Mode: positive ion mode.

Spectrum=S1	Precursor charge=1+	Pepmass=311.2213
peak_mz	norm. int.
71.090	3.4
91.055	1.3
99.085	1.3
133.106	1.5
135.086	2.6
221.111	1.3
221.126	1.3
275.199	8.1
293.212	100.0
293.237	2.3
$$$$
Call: C18H31O4+; most likely C18H30O4 as [M+H]+. No structure assigned. RT = 528 s.
Assigned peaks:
293.212: C18H29O3+ (H2O lost)
275.199: C18H27O2+ (2 H2O lost)

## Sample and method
Study design: Aedes albopictus were reared under short-day (diapause-inducing) or long-day (diapause-averting) photoperiod. Eggs were snap-frozen 11 days after oviposition. The study compares metabolomic and lipidomic profiles of diapausing and non-diapausing eggs.
Material: pooled human plasma standard
Method: QTOF positive mode
Run type: standard
Data set: Metabolomics Workbench ST000722 - GNPS - Metabolomics of Diapause in Aedes albopictus
MassIVE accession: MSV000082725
